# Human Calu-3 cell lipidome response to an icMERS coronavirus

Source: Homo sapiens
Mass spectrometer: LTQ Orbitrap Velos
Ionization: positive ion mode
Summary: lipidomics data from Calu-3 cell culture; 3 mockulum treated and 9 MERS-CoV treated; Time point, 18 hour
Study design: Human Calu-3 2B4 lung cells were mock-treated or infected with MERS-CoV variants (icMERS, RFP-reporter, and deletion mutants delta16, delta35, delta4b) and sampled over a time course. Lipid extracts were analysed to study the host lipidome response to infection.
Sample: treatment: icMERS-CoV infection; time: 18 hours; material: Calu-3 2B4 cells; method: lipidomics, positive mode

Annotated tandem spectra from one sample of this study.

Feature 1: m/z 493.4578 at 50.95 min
strong (>30%): 95.085 [C7H11+] 97.101 [C7H13+] 109.101 [C8H13+] 111.116 [C8H15+] 123.116 [C9H15+] 125.132 [C9H17+] 393.408 [C27H53O+] 403.393 [C28H51O+] 421.403 [C28H53O2+] 493.459 [C32H61O3+ precursor]
medium (5-30%): 121.101 [C9H13+] 125.096 [C8H13O+] 135.116 [C10H15+] 137.132 [C10H17+] 139.111 [C9H15O+] 141.127 [C9H17O+] 149.132 [C11H17+] 151.148 [C11H19+] 153.127 [C10H17O+] 155.143 [C10H19O+] 163.148 [C12H19+] 165.163 [C12H21+] 167.143 [C11H19O+] 169.158 [C11H21O+] 177.163 [C13H21+] 183.174 [C12H23O+] 375.397 [C27H51+] 385.382
Ion formula probably C32H61O3+. Another ion of the same compound would help confirm this.

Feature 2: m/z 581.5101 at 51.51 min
strong (>30%): 419.387 [C28H51O2+] 437.397 [C28H53O3+] 455.408 [C28H55O4+] 509.454 [C32H61O4+]
medium (5-30%): 95.085 [C7H11+] 97.101 [C7H13+] 109.101 [C8H13+] 111.116 [C8H15+] 121.101 [C9H13+] 123.116 [C9H15+] 135.116 [C10H15+] 373.381 [C27H49+] 391.392 [C27H51O+] 401.376 417.371 473.433 491.444 [C32H59O3+] 581.513 [C36H69O5+ precursor]
weak (<5%): 137.132 [C10H17+] 139.111 149.132 [C11H17+] 163.148 167.142 181.158 209.189 383.366 525.178 563.499 [C36H67O4+]
Ion formula probably C36H69O5+.

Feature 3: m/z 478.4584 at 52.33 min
strong (>30%): 93.069 [C7H9+] 95.085 [C7H11+] 97.101 [C7H13+] 107.085 [C8H11+] 109.101 [C8H13+] 121.101 [C9H13+] 135.116 [C10H15+] 149.132 [C11H17+] 349.345 [C24H45O+] 415.428 [C30H55+] 443.423 [C31H55O+] 461.434 [C31H57O2+]
medium (5-30%): 111.116 [C8H15+] 119.085 [C9H11+] 123.116 [C9H15+] 131.085 [C10H11+] 133.101 [C10H13+] 137.096 [C9H13O+] 139.111 [C9H15O+] 145.101 [C11H13+] 147.116 [C11H15+] 159.116 [C12H15+] 163.111 [C11H15O+] 163.147 [C12H19+] 173.132 [C13H17+] 177.127 [C12H17O+] 425.413 [C31H53+] 478.463 [C31H60NO2+ precursor]
Ion formula C31H60NO2+; adduct and structure open.

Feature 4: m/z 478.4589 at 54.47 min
strong (>30%): 93.069 [C7H9+] 95.085 [C7H11+] 107.085 [C8H11+] 109.101 [C8H13+] 121.101 [C9H13+] 135.116 [C10H15+] 149.132 [C11H17+] 415.428 [C30H55+]
medium (5-30%): 91.054 [C7H7+] 97.101 [C7H13+] 105.069 [C8H9+] 111.116 [C8H15+] 119.085 [C9H11+] 123.116 [C9H15+] 125.096 [C8H13O+] 131.085 [C10H11+] 133.101 [C10H13+] 137.132 [C10H17+] 145.101 [C11H13+] 159.117 [C12H15+] 163.111 [C11H15O+] 163.148 [C12H19+] 173.132 [C13H17+] 425.413 [C31H53+] 433.439 [C30H57O+] 443.423 [C31H55O+] 461.433 [C31H57O2+] 478.461 [C31H60NO2+ precursor]
Ion formula C31H60NO2+; adduct and structure open.

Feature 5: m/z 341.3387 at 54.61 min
strong (>30%): 103.075 [C5H11O2+] 341.338 [C22H45O2+ precursor]
medium (5-30%): 95.085 [C7H11+] 97.064 [C6H9O+] 97.101 [C7H13+] 101.059 [C5H9O2+] 109.101 [C8H13+] 111.116 [C8H15+] 117.091 [C6H13O2+] 121.101 [C9H13+] 125.096 [C8H13O+] 131.106 [C7H15O2+] 135.116 [C10H15+] 139.111 [C9H15O+] 145.122 [C8H17O2+] 149.132 [C11H17+] 153.127 [C10H17O+] 159.137 [C9H19O2+] 163.148 [C12H19+] 167.143 [C11H19O+] 173.153 [C10H21O2+] 187.169 [C11H23O2+] 201.184 [C12H25O2+] 215.200 [C13H27O2+] 229.216 [C14H29O2+] 243.231 [C15H31O2+] 257.247 [C16H33O2+] 271.262 [C17H35O2+]
Ion formula C22H45O2+; adduct and structure open. Class: Fatty Acyls.

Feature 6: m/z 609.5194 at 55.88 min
strong (>30%): 95.085 [C7H11+] 109.101 [C8H13+] 121.101 [C9H13+] 279.267 [C19H35O+] 609.521 [C41H69O3+ precursor]
medium (5-30%): 91.054 [C7H7+] 93.069 [C7H9+] 97.064 [C6H9O+] 97.100 [C7H13+] 105.069 [C8H9+] 107.085 [C8H11+] 117.069 [C9H9+] 119.085 [C9H11+] 123.116 [C9H15+] 131.085 [C10H11+] 133.101 [C10H13+] 135.116 [C10H15+] 137.132 [C10H17+] 145.101 [C11H13+] 147.117 [C11H15+] 149.132 [C11H17+] 159.116 [C12H15+] 161.132 [C12H17+] 171.116 [C13H15+] 285.220 [C20H29O+] 305.283 [C21H37O+] 591.512 [C41H67O2+]
weak (<5%): 175.148 [C13H19+]
Best formula C41H68O3 as [M+H]+; not identified further.

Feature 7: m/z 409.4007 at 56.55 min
strong (>30%): 355.356 [C23H47O2+] 409.402 [C27H53O2+ precursor]
medium (5-30%): 95.085 [C7H11+] 97.101 [C7H13+] 109.101 [C8H13+] 111.116 [C8H15+] 123.116 [C9H15+]
weak (<5%): 103.075 121.101 125.096 125.132 135.116 137.132 [C10H17+] 139.111 [C9H15O+] 149.132 151.148 153.127 163.148 167.142 181.158 195.173 229.216 243.231 257.247 271.262 319.335 335.330 337.345 [C23H45O+]
Formula C27H52O2 ([M+H]+), rings plus double bonds: 2. No structure assigned.

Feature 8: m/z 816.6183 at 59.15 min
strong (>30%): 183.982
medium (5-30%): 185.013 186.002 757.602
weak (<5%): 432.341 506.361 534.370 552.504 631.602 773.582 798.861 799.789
No annotation.

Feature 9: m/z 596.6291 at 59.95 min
strong (>30%): 596.631 [C39H82NO2+ precursor]
medium (5-30%): 296.330 [C20H42N+] 312.325 [C20H42NO+] 324.361 [C22H46N+] 340.356 [C22H46NO+] 578.622 [C39H80NO+]
weak (<5%): 268.299 [C18H38N+] 297.333 300.325 [C19H42NO+] 313.329 325.365 326.341 [C21H44NO+] 328.356 [C21H46NO+] 341.360 368.387 [C24H50NO+] 369.391 560.612 [C39H78N+] 561.615 579.625
Likely formula C39H81NO2 ([M+H]+, ion C39H82NO2+).

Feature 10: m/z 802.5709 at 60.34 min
strong (>30%): 164.008 184.073 [C5H15NO4P+]
medium (5-30%): 120.966 145.998 307.299 [C21H39O+] 491.252 [C27H40O6P+] 639.570 [C43H75O3+] 661.551 662.555 759.528 [C45H76O7P+] 760.532
weak (<5%): 95.085 97.064 107.085 109.101 121.101 125.000 135.117 176.992 185.076 308.302 414.274 427.257 445.268 [C23H42O6P+] 492.256 640.573 679.562 802.563 [C47H81NO7P+ precursor]
Precursor ion composition C47H81NO7P+; no structure assigned.

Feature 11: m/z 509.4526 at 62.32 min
strong (>30%): 401.377 419.387 [C28H51O2+] 509.455 [C32H61O4+ precursor]
medium (5-30%): 95.085 [C7H11+] 97.101 [C7H13+] 109.101 [C8H13+] 111.116 [C8H15+] 121.101 [C9H13+] 123.116 [C9H15+] 125.096 [C8H13O+] 135.116 [C10H15+] 137.132 [C10H17+] 139.111 [C9H15O+] 149.132 [C11H17+] 153.127 [C10H17O+] 163.148 [C12H19+] 167.142 [C11H19O+] 177.163 [C13H21+] 181.158 [C12H21O+] 209.189 [C14H25O+] 373.382 [C27H49+] 383.366 391.392 [C27H51O+] 417.371 437.397 [C28H53O3+] 450.977 455.408 [C28H55O4+] 491.445 [C32H59O3+]
Ion formula C32H61O4+; adduct and structure open.

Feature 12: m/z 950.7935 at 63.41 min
strong (>30%): 93.069 [C7H9+] 95.085 [C7H11+] 97.101 [C7H13+] 107.085 [C8H11+] 109.101 [C8H13+] 121.101 [C9H13+] 133.101 [C10H13+] 165.127 [C11H17O+] 277.216 [C18H29O2+] 341.303 [C21H41O3+]
medium (5-30%): 91.054 [C7H7+] 105.069 [C8H9+] 111.116 [C8H15+] 113.096 [C7H13O+] 119.085 [C9H11+] 123.117 [C9H15+] 131.085 [C10H11+] 135.116 [C10H15+] 139.111 [C9H15O+] 147.117 [C11H15+] 149.095 [C10H13O+] 151.112 [C10H15O+] 161.132 [C12H17+] 163.111 [C11H15O+] 163.148 [C12H19+] 175.148 [C13H19+] 259.205 [C18H27O+] 295.226 [C18H31O3+]
Ion formula probably C57H108NO9+.

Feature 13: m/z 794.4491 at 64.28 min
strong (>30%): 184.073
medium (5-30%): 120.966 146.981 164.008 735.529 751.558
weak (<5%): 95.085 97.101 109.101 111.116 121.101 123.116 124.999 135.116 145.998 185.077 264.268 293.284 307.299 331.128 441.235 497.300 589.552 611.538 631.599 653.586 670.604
Unknown.

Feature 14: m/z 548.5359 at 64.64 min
strong (>30%): 284.294 [C18H38NO+]
medium (5-30%): 247.242 [C18H31+] 265.252 [C18H33O+] 282.279 [C18H36NO+] 285.297
weak (<5%): 95.085 97.101 109.101 111.117 114.091 121.101 123.117 128.107 135.117 142.123 149.132 156.138 163.148 170.154 177.163 184.169 191.179 198.185 212.201 226.216 264.268 266.256 283.282
Ion formula C36H70NO2+; adduct and structure open. Class: Fatty Acyls.

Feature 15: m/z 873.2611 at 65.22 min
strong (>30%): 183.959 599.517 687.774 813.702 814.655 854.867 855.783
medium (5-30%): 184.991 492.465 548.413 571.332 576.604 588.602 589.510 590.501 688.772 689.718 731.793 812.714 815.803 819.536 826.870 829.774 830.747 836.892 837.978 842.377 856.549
No annotation.

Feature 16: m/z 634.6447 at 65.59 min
strong (>30%): 268.299 [C18H38N+] 616.637 [C42H82NO+]
medium (5-30%): 264.268 [C18H34N+] 265.272 269.302 286.310 [C18H40NO+] 366.372 617.641
weak (<5%): 97.101 111.116 253.271 266.275 282.278 [C18H36NO+] 283.282 331.335 349.345 634.642 [C42H84NO2+ precursor]
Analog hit: Cer 42:2;O2 | [M+H-H2O]+ | delta +4.0313 | +H4. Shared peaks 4, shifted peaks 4. Ion formula C42H84NO2+. Most simply four more hydrogens, position undetermined. The link is tentative.

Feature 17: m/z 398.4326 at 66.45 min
strong (>30%): 310.346 [C21H44N+] 328.356 [C21H46NO+] 398.434 [C26H56NO+ precursor]
medium (5-30%): 311.354 312.361 [C21H46N+]
weak (<5%): 100.112 114.127 128.143 240.268 254.283 282.315 296.331 338.377 354.409
Ion formula C26H56NO+; adduct and structure open.

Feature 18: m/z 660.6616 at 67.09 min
strong (>30%): 292.299 [C20H38N+]
medium (5-30%): 264.268 [C18H34N+] 280.299 [C19H38N+] 310.309 [C20H40NO+]
weak (<5%): 252.268 282.278 293.302 368.388 642.653
Ion formula C44H86NO2+; adduct and structure open.

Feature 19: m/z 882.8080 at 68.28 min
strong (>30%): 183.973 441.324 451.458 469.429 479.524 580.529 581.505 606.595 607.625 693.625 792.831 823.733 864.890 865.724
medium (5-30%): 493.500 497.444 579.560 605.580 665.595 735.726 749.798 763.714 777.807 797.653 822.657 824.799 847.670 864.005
No confident match or formula.

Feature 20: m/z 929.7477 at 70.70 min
strong (>30%): 929.753 [C59H102NaO6+ precursor]
medium (5-30%): 625.516 647.499 673.514 [C43H70NaO4+]
weak (<5%): 95.085 [C7H11+] 97.101 109.101 [C8H13+] 121.101 [C9H13+] 123.116 135.116 265.252 [C18H33O+] 327.229 [C20H32NaO2+] 339.289 [C21H39O3+] 353.244 [C22H34NaO2+] 577.517 599.500 603.533 604.538 605.547 623.503 626.519 627.531 645.484 [C41H66NaO4+] 648.503 649.516 651.532 674.519 675.531
Ion formula probably C59H102NaO6+.

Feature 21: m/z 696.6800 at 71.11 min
strong (>30%): 283.262 [C18H35O2+] 311.293 [C20H39O2+] 423.418 [C28H55O2+] 451.449 [C30H59O2+]
medium (5-30%): 95.085 [C7H11+] 97.101 [C7H13+] 123.117 [C9H15+] 201.183 215.200 [C13H27O2+] 229.215 [C14H29O2+] 243.232 [C15H31O2+] 255.231 [C16H31O2+] 257.247 [C16H33O2+] 269.246 [C17H33O2+] 297.277 [C19H37O2+] 325.308 [C21H41O2+] 339.325 [C22H43O2+] 353.342 367.357 [C24H47O2+] 369.371 [C24H49O2+] 381.368 395.386 [C26H51O2+] 397.402 [C26H53O2+] 409.402 [C27H53O2+] 437.435 [C29H57O2+] 465.464 [C31H61O2+] 479.479 [C32H63O2+]
weak (<5%): 239.236 [C16H31O+]
Likely formula C44H86O4 ([M+NH4]+, ion C44H90NO4+).

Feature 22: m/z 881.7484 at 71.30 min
strong (>30%): 881.753 [C55H102NaO6+ precursor]
medium (5-30%): 577.517 578.521 599.499 600.502 603.533 625.515 [C39H70NaO4+]
weak (<5%): 95.085 [C7H11+] 97.101 109.101 [C8H13+] 121.101 123.116 135.116 [C10H15+] 184.073 239.236 [C16H31O+] 247.241 265.252 [C18H33O+] 305.243 575.504 581.529 597.485 604.537 605.547 626.518 627.529
Likely formula C55H102O6 ([M+Na]+, ion C55H102NaO6+). Class: Glycerolipids.
